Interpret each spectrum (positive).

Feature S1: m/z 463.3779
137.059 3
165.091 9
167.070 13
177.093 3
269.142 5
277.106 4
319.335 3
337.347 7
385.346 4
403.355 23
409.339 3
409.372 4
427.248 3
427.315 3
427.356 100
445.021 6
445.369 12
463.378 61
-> Tentative composition C29H51O4+. (p = 0.88). RT = 4.8 min.
Peak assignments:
  463.378 C29H51O4+ (precursor)
  445.369 C29H49O3+
  427.356 C29H47O2+
  403.355 C27H47O2+
  337.347 C23H45O+
  167.070 C9H11O3+
  165.091 C10H13O2+
Candidates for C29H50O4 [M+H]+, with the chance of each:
  Alpha-Tocospiro A, CC(=O)C1(O)C(C)=C(C)C(=O)C12CCC(C)(CCCC(C)CCCC(C)CCCC(C)C)O2, p=0.16
  CC(C)C(C)C(C)CC(C)(O)C1=CCC2C3CC(O)C4(O)CC(O)CCC4(C)C3CCC12C, p=0.06
  CC(=O)C12OC(C)(CCCC(C)CCCC(C)CCCC(C)C)CCC1(O)C(=O)C(C)=C2C, p=0.04
  other, p=0.74

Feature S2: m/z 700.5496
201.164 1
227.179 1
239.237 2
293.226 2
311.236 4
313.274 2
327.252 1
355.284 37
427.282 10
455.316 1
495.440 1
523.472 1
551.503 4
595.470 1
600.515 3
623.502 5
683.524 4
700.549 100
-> C43H74NO6+; most likely C43H70O6 as [M+NH4]+. No structure assigned. Class: Glycerolipids. (p = 0.91). RT = 7.8 min.
Peak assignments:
  700.549 C43H74NO6+ (precursor)
  683.524 C43H71O6+
  623.502 C41H67O4+
  600.515 C42H66NO+
  551.503 C35H67O4+
  427.282 C27H39O4+
  355.284 C21H39O4+
  313.274 C19H37O3+
  311.236 C22H31O+
  293.226 C22H29+
  239.237 C16H31O+

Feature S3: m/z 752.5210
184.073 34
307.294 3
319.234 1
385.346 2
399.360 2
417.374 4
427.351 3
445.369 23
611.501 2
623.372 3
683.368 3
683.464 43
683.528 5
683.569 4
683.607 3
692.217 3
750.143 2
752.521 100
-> Lipid: PC 34:5 (C42H74NO8P, [M+H]+). RT = 5.0 min.
Peak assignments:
  752.521 C42H75NO8P+ (precursor)
  683.464 C38H68O8P+
  623.372 C34H56O8P+
  445.369 C29H49O3+
  417.374 C28H49O2+
  399.360 C28H47O+
  385.346 C27H45O+
  184.073 C5H15NO4P+

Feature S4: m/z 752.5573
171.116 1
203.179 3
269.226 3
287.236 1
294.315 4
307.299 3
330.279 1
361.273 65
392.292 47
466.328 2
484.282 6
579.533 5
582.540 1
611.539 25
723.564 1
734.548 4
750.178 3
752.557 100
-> The ion is C43H79NO7P+. (p = 0.99). RT = 7.3 min.
Peak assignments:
  752.557 C43H79NO7P+ (precursor)
  734.548 C43H77NO6P+
  611.539 C41H71O3+
  579.533 C37H71O4+
  484.282 C25H43NO6P+
  392.292 C20H43NO4P+
  361.273 C23H37O3+
  307.299 C21H39O+
  294.315 C20H40N+
  203.179 C15H23+

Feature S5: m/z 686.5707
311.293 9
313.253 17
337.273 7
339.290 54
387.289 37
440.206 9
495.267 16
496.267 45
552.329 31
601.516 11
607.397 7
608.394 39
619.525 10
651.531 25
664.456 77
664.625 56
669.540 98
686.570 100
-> Head-group and chain ions give diacylglycerol: DG 18:1_22:5, C43H72O5, [M+NH4]+. Chain lengths come from the fragments; sn-positions and double-bond positions are open. RT = 7.7 min.
Peak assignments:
  686.570 C43H76NO5+ (precursor)
  651.531 C43H71O4+
  601.516 C39H69O4+
  387.289 C25H39O3+
  339.290 C21H39O3+
  337.273 C21H37O3+
  313.253 C22H33O+
  311.293 C20H39O2+

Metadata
Source: Rattus norvegicus
Preparation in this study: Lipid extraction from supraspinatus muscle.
Health: rotator cuff tear
Time: 60 days after surgery
Material: supraspinatus muscle
Setting: left shoulder
Dataset: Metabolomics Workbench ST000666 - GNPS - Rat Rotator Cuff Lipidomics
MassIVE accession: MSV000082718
